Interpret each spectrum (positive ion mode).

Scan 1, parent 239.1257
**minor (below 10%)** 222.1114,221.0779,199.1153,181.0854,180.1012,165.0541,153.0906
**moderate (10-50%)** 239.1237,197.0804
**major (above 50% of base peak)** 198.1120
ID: Unassigned. Eluted at 2.8 min.

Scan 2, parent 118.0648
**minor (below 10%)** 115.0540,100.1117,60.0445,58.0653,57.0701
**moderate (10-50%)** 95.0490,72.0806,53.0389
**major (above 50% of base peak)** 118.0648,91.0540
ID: Composition C8H8N+; not identified further. Confidence 1.00. Eluted at 2.8 min.
Fragment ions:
- 118.0648 C8H8N+ (precursor)
- 91.0540 C7H7+
- 53.0389 C4H5+

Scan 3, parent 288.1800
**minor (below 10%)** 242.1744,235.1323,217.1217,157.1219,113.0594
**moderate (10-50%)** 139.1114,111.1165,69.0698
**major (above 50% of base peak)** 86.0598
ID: Level 3: related to the [M+H]+ ion of 3-hydroxynonanoyl GABA, CCCCCCC(O)CC(=O)NCCCC(=O)O, with +CO (+27.9949 Da). Likely C14H25NO5, observed as [M+H]+. The formula is firmer than the structure. Eluted at 3.5 min.
Fragment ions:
- 242.1744 C13H24NO3+
- 139.1114 C9H15O+
- 111.1165 C8H15+
- 86.0598 C4H8NO+
- 69.0698 C5H9+

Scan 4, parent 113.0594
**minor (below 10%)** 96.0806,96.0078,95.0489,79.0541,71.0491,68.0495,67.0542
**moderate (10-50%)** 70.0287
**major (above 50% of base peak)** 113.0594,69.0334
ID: Composition C6H9O2+; not identified further. Confidence 1.00. Eluted at 2.9 min.
Candidates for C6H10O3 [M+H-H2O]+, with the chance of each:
- (Hydroxyethyl)methacrylate, C=C(C)C(=O)OCCO: 0.38
- something else: 0.62
Fragment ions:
- 113.0594 C6H9O2+ (precursor)
- 95.0489 C6H7O+
- 71.0491 C4H7O+
- 69.0334 C4H5O+
- 67.0542 C5H7+

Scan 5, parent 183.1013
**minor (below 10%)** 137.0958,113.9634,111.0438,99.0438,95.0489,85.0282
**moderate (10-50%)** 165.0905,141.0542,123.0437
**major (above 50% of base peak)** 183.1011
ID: Composition C10H15O3+; not identified further. Confidence 1.00. Eluted at 3.2 min.
Fragment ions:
- 183.1011 C10H15O3+ (precursor)
- 165.0905 C10H13O2+
- 141.0542 C7H9O3+
- 137.0958 C9H13O+
- 123.0437 C7H7O2+
- 111.0438 C6H7O2+
- 99.0438 C5H7O2+
- 95.0489 C6H7O+
- 85.0282 C4H5O2+

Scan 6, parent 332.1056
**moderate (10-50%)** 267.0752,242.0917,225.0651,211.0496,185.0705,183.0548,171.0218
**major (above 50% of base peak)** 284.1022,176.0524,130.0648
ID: Ion C16H18N3O3S+, likely [M+H]+ of C16H17N3O3S; structure open. Class: Indoles and derivatives. Confidence 0.98. Eluted at 3.2 min.
Candidates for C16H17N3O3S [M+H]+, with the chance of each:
- CSC1(Cc2c[nH]c3ccccc23)NC(=O)C(C(C)=O)NC1=O (in silico): 0.11
- CSC1(CO)C(=O)NC(=Cc2c[nH]c3ccccc23)C(=O)N1C: 0.05
- something else: 0.84
Fragment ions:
- 284.1022 C15H14N3O3+
- 267.0752 C15H11N2O3+
- 242.0917 C13H12N3O2+
- 225.0651 C13H9N2O2+
- 211.0496 C12H7N2O2+
- 185.0705 C11H9N2O+
- 183.0548 C11H7N2O+
- 176.0524 C10H10NS+
- 130.0648 C9H8N+

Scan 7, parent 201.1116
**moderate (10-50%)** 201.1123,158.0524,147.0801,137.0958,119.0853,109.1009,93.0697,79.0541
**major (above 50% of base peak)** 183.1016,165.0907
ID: Composition C10H17O4+; not identified further. Confidence 1.00. Eluted at 3.0 min.
Fragment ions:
- 201.1123 C10H17O4+ (precursor)
- 183.1016 C10H15O3+
- 165.0907 C10H13O2+
- 147.0801 C10H11O+
- 137.0958 C9H13O+
- 119.0853 C9H11+
- 109.1009 C8H13+
- 93.0697 C7H9+
- 79.0541 C6H7+

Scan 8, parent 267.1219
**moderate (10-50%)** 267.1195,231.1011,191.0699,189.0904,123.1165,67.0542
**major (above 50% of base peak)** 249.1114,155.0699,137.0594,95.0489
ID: Composition C14H19O5+; not identified further. Confidence 1.00. Eluted at 3.2 min.
Fragment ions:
- 267.1195 C14H19O5+ (precursor)
- 249.1114 C14H17O4+
- 231.1011 C14H15O3+
- 191.0699 C11H11O3+
- 189.0904 C12H13O2+
- 155.0699 C8H11O3+
- 137.0594 C8H9O2+
- 95.0489 C6H7O+
- 67.0542 C5H7+

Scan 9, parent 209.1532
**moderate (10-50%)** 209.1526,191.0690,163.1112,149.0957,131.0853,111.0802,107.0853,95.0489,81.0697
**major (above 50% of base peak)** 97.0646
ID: Composition C13H21O2+; not identified further. Confidence 1.00. Eluted at 3.0 min.
Candidates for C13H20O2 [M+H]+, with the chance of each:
- CC(=O)C=CC12OC1(C)CCCC2(C)C: 0.14
- something else: 0.86
Fragment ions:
- 209.1526 C13H21O2+ (precursor)
- 163.1112 C11H15O+
- 149.0957 C10H13O+
- 131.0853 C10H11+
- 111.0802 C7H11O+
- 107.0853 C8H11+
- 97.0646 C6H9O+
- 95.0489 C6H7O+
- 81.0697 C6H9+

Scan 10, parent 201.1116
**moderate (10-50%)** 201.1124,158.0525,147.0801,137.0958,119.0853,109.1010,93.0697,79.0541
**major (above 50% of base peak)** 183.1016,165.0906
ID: Composition C10H17O4+; not identified further. Confidence 1.00. Eluted at 2.8 min.
Fragment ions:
- 201.1124 C10H17O4+ (precursor)
- 183.1016 C10H15O3+
- 165.0906 C10H13O2+
- 147.0801 C10H11O+
- 137.0958 C9H13O+
- 119.0853 C9H11+
- 109.1010 C8H13+
- 93.0697 C7H9+
- 79.0541 C6H7+

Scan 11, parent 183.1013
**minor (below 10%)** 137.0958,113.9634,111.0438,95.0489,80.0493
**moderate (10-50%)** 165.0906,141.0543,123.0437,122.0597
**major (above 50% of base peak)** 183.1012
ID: Composition C10H15O3+; not identified further. Confidence 1.00. Eluted at 3.1 min.
Fragment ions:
- 183.1012 C10H15O3+ (precursor)
- 165.0906 C10H13O2+
- 141.0543 C7H9O3+
- 137.0958 C9H13O+
- 123.0437 C7H7O2+
- 111.0438 C6H7O2+
- 95.0489 C6H7O+

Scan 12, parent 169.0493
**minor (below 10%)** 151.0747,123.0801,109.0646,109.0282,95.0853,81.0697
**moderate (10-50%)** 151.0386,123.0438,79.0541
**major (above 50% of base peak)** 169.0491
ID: Ion C8H9O4+, likely [M+H]+ of C8H8O4; structure open. Confidence 0.81. Eluted at 3.1 min.
Candidates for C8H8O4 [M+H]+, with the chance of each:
- Norcantharidin, O=C1OC(=O)C2C3CCC(O3)C12: 0.10
- 5,7,9-trioxatricyclo[6.3.0.02,6]undec-10-en-4-one, O=C1CC2C(O1)OC1OC=CC12: 0.04
- something else: 0.86
Fragment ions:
- 169.0491 C8H9O4+ (precursor)
- 151.0386 C8H7O3+
- 123.0438 C7H7O2+
- 109.0282 C6H5O2+
- 81.0697 C6H9+
- 79.0541 C6H7+

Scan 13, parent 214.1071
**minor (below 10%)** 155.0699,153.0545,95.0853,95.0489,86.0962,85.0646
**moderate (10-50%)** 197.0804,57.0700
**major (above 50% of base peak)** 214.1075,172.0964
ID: Composition C10H16NO4+; not identified further. Confidence 1.00. Eluted at 3.2 min.
Fragment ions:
- 214.1075 C10H16NO4+ (precursor)
- 197.0804 C10H13O4+
- 172.0964 C8H14NO3+
- 155.0699 C8H11O3+
- 153.0545 C8H9O3+
- 95.0853 C7H11+
- 95.0489 C6H7O+
- 86.0962 C5H12N+
- 85.0646 C5H9O+
- 57.0700 C4H9+

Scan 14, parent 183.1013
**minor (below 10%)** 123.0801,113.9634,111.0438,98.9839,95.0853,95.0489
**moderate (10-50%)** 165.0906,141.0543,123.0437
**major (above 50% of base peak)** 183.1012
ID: Composition C10H15O3+; not identified further. Confidence 1.00. Eluted at 3.4 min.
Fragment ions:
- 183.1012 C10H15O3+ (precursor)
- 165.0906 C10H13O2+
- 141.0543 C7H9O3+
- 123.0801 C8H11O+
- 123.0437 C7H7O2+
- 111.0438 C6H7O2+
- 95.0853 C7H11+
- 95.0489 C6H7O+

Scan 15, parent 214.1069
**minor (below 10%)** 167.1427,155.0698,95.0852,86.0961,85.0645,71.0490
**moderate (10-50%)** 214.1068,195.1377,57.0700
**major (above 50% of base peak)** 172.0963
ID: Composition C10H16NO4+; not identified further. Confidence 1.00. Eluted at 3.4 min.
Fragment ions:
- 214.1068 C10H16NO4+ (precursor)
- 172.0963 C8H14NO3+
- 155.0698 C8H11O3+
- 95.0852 C7H11+
- 86.0961 C5H12N+
- 85.0645 C5H9O+
- 71.0490 C4H7O+
- 57.0700 C4H9+

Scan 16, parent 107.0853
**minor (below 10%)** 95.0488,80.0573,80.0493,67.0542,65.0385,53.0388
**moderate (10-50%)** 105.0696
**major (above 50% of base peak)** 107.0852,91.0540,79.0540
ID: Composition C8H11+; not identified further. Confidence 1.00. Eluted at 3.4 min.
Fragment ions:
- 107.0852 C8H11+ (precursor)
- 91.0540 C7H7+
- 79.0540 C6H7+
- 67.0542 C5H7+
- 65.0385 C5H5+
- 53.0388 C4H5+

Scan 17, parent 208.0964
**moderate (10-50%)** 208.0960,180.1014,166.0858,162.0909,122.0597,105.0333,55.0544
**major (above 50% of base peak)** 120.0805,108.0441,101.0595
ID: Composition C11H14NO3+; not identified further. Confidence 0.99. Eluted at 2.9 min.
Fragment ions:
- 208.0960 C11H14NO3+ (precursor)
- 180.1014 C10H14NO2+
- 166.0858 C9H12NO2+
- 162.0909 C10H12NO+
- 122.0597 C7H8NO+
- 120.0805 C8H10N+
- 108.0441 C6H6NO+
- 105.0333 C7H5O+
- 101.0595 C5H9O2+
- 55.0544 C4H7+

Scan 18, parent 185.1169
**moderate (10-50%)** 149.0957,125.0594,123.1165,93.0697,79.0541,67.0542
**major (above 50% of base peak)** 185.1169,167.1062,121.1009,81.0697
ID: Ion C10H17O3+, likely [M+H]+ of C10H16O3; structure open. Confidence 0.94. Eluted at 3.1 min.
Fragment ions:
- 185.1169 C10H17O3+ (precursor)
- 167.1062 C10H15O2+
- 149.0957 C10H13O+
- 125.0594 C7H9O2+
- 93.0697 C7H9+
- 81.0697 C6H9+
- 79.0541 C6H7+
- 67.0542 C5H7+

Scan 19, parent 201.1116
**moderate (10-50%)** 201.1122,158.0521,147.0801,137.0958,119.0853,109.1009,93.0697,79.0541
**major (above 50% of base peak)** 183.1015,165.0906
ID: Composition C10H17O4+; not identified further. Confidence 1.00. Eluted at 3.2 min.
Fragment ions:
- 201.1122 C10H17O4+ (precursor)
- 183.1015 C10H15O3+
- 165.0906 C10H13O2+
- 147.0801 C10H11O+
- 137.0958 C9H13O+
- 119.0853 C9H11+
- 109.1009 C8H13+
- 93.0697 C7H9+
- 79.0541 C6H7+

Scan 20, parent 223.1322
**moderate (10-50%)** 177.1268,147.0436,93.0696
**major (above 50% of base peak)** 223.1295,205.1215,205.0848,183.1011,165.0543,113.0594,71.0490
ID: No annotation. Eluted at 2.8 min.

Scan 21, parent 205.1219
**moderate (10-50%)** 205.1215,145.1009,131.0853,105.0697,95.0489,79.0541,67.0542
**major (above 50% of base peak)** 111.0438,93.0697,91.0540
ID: Composition C13H17O2+; not identified further. Confidence 1.00. Eluted at 3.3 min.
Fragment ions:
- 205.1215 C13H17O2+ (precursor)
- 145.1009 C11H13+
- 131.0853 C10H11+
- 111.0438 C6H7O2+
- 105.0697 C8H9+
- 95.0489 C6H7O+
- 93.0697 C7H9+
- 91.0540 C7H7+
- 79.0541 C6H7+
- 67.0542 C5H7+

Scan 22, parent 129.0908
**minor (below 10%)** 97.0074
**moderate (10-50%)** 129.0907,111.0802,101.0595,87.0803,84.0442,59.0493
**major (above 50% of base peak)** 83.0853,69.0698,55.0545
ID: Composition C7H13O2+; not identified further. Class: Lactones. Confidence 1.00. Eluted at 2.9 min.
Fragment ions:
- 129.0907 C7H13O2+ (precursor)
- 111.0802 C7H11O+
- 101.0595 C5H9O2+
- 87.0803 C5H11O+
- 83.0853 C6H11+
- 69.0698 C5H9+
- 59.0493 C3H7O+
- 55.0545 C4H7+

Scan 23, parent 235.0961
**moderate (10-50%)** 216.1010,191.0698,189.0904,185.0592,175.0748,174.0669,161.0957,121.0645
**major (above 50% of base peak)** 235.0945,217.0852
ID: Ion C13H15O4+, likely [M+H]+ of C13H14O4; structure open. Confidence 0.80. Eluted at 3.0 min.
Fragment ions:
- 235.0945 C13H15O4+ (precursor)
- 217.0852 C13H13O3+
- 191.0698 C11H11O3+
- 189.0904 C12H13O2+
- 185.0592 C12H9O2+
- 175.0748 C11H11O2+
- 174.0669 C11H10O2+•
- 161.0957 C11H13O+
- 121.0645 C8H9O+

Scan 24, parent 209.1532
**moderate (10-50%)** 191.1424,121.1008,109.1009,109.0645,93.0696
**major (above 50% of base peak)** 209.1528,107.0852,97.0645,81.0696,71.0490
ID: Composition C13H21O2+; not identified further. Confidence 1.00. Eluted at 3.5 min.
Fragment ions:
- 209.1528 C13H21O2+ (precursor)
- 191.1424 C13H19O+
- 109.1009 C8H13+
- 109.0645 C7H9O+
- 107.0852 C8H11+
- 97.0645 C6H9O+
- 93.0696 C7H9+
- 81.0696 C6H9+
- 71.0490 C4H7O+

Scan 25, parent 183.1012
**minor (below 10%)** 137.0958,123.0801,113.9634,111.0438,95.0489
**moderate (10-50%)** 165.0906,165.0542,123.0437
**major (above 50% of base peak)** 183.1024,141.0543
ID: Composition C10H15O3+; not identified further. Possibly formed in the source. Confidence 1.00. Eluted at 2.9 min.
Fragment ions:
- 183.1024 C10H15O3+ (precursor)
- 165.0906 C10H13O2+
- 141.0543 C7H9O3+
- 137.0958 C9H13O+
- 123.0801 C8H11O+
- 123.0437 C7H7O2+
- 111.0438 C6H7O2+
- 95.0489 C6H7O+

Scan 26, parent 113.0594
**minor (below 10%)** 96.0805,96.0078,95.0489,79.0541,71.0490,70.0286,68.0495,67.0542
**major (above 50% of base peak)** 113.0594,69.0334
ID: Composition C6H9O2+; not identified further. Possibly formed in the source. Confidence 1.00. Eluted at 3.1 min.
Fragment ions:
- 113.0594 C6H9O2+ (precursor)
- 95.0489 C6H7O+
- 71.0490 C4H7O+
- 69.0334 C4H5O+
- 67.0542 C5H7+

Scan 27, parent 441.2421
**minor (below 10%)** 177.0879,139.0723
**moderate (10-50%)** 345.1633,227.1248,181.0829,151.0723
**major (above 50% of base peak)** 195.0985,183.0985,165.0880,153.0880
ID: Unassigned. Eluted at 2.9 min.

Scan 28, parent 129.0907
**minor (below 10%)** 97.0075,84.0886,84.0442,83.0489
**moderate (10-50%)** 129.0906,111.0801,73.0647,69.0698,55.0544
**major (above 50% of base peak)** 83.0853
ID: Composition C7H13O2+; not identified further. Confidence 1.00. Eluted at 3.3 min.
Fragment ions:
- 129.0906 C7H13O2+ (precursor)
- 111.0801 C7H11O+
- 83.0853 C6H11+
- 83.0489 C5H7O+
- 73.0647 C4H9O+
- 69.0698 C5H9+
- 55.0544 C4H7+

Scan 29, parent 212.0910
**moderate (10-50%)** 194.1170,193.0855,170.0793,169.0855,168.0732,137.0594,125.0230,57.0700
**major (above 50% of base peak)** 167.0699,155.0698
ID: Composition C10H14NO4+; not identified further. Confidence 0.91. Eluted at 3.0 min.
Fragment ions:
- 169.0855 C9H13O3+
- 167.0699 C9H11O3+
- 155.0698 C8H11O3+
- 137.0594 C8H9O2+
- 125.0230 C6H5O3+
- 57.0700 C4H9+

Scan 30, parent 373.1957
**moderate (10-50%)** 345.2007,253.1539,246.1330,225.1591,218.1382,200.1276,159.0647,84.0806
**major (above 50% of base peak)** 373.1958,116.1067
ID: Ion C17H29N2O7+, likely [M+H]+ of C17H28N2O7; structure open. Confidence 0.82. Eluted at 3.1 min.
Fragment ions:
- 373.1958 C17H29N2O7+ (precursor)
- 345.2007 C16H29N2O6+
- 253.1539 C13H21N2O3+
- 246.1330 C11H20NO5+
- 225.1591 C12H21N2O2+
- 218.1382 C10H20NO4+
- 200.1276 C10H18NO3+
- 159.0647 C7H11O4+
- 116.1067 C6H14NO+
- 84.0806 C5H10N+

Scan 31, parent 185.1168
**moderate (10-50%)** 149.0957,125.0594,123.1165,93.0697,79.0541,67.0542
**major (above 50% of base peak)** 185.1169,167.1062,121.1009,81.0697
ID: Ion C10H17O3+, likely [M+H]+ of C10H16O3; structure open. Confidence 0.94. Eluted at 3.4 min.
Fragment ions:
- 185.1169 C10H17O3+ (precursor)
- 167.1062 C10H15O2+
- 149.0957 C10H13O+
- 125.0594 C7H9O2+
- 93.0697 C7H9+
- 81.0697 C6H9+
- 79.0541 C6H7+
- 67.0542 C5H7+

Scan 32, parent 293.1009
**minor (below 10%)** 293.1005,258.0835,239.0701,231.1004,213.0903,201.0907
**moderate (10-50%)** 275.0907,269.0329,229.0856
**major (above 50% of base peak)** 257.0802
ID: Formula C15H16O6, ion [M+H]+. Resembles Altenuene (COc1cc(O)c2c(c1)C1=CC(O)C(O)CC1(C)OC2=O) but not peak for peak; possibly an isomer. Eluted at 2.8 min.
Fragment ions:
- 293.1005 C15H17O6+ (precursor)
- 275.0907 C15H15O5+
- 257.0802 C15H13O4+
- 239.0701 C15H11O3+
- 231.1004 C14H15O3+
- 229.0856 C14H13O3+
- 213.0903 C14H13O2+
- 201.0907 C13H13O2+

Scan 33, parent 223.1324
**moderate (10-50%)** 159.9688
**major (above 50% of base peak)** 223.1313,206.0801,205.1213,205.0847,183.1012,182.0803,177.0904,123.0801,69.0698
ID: Composition C13H19O3+; not identified further. Confidence 1.00. Eluted at 3.1 min.
Fragment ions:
- 223.1313 C13H19O3+ (precursor)
- 205.1213 C13H17O2+
- 183.1012 C10H15O3+
- 177.0904 C11H13O2+
- 123.0801 C8H11O+
- 69.0698 C5H9+

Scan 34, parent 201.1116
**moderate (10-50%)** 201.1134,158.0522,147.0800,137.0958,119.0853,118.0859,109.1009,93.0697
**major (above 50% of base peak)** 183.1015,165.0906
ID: Ion C10H17O4+, likely [M+H]+ of C10H16O4; structure open. Confidence 0.93. Eluted at 3.5 min.
Fragment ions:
- 201.1134 C10H17O4+ (precursor)
- 183.1015 C10H15O3+
- 165.0906 C10H13O2+
- 147.0800 C10H11O+
- 137.0958 C9H13O+
- 119.0853 C9H11+
- 109.1009 C8H13+
- 93.0697 C7H9+

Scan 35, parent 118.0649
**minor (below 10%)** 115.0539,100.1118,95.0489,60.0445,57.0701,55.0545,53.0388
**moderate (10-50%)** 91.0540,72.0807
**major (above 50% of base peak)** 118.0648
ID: Composition C8H8N+; not identified further. Confidence 1.00. Eluted at 3.2 min.
Fragment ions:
- 118.0648 C8H8N+ (precursor)
- 91.0540 C7H7+
- 53.0388 C4H5+

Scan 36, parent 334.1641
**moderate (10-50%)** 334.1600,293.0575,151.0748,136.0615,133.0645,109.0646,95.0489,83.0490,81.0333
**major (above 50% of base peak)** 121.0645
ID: Ion C18H24NO5+, likely [M+H]+ of C18H23NO5; structure open. Confidence 0.96. Eluted at 3.1 min.
Fragment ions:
- 151.0748 C9H11O2+
- 133.0645 C9H9O+
- 121.0645 C8H9O+
- 109.0646 C7H9O+
- 95.0489 C6H7O+
- 83.0490 C5H7O+
- 81.0333 C5H5O+

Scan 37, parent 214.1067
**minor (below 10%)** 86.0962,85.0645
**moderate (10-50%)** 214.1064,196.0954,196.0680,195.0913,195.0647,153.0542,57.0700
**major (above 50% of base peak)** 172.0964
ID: Composition C10H16NO4+; not identified further. Confidence 1.00. Eluted at 3.0 min.
Fragment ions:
- 214.1064 C10H16NO4+ (precursor)
- 172.0964 C8H14NO3+
- 153.0542 C8H9O3+
- 86.0962 C5H12N+
- 85.0645 C5H9O+
- 57.0700 C4H9+

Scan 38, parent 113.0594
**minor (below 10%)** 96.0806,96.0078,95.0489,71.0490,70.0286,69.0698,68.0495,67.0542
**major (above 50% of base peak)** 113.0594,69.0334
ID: Composition C6H9O2+; not identified further. Possibly formed in the source. Confidence 1.00. Eluted at 3.3 min.
Fragment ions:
- 113.0594 C6H9O2+ (precursor)
- 95.0489 C6H7O+
- 71.0490 C4H7O+
- 69.0698 C5H9+
- 69.0334 C4H5O+
- 67.0542 C5H7+

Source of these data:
Species: Alternaria
Instrument: Q Exactive
Method: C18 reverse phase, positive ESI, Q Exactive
Material: fungal culture extract
Time: 3 weeks
Extract: ethyl acetate
Project: Chemical and Genetic Fungal Diversity
MassIVE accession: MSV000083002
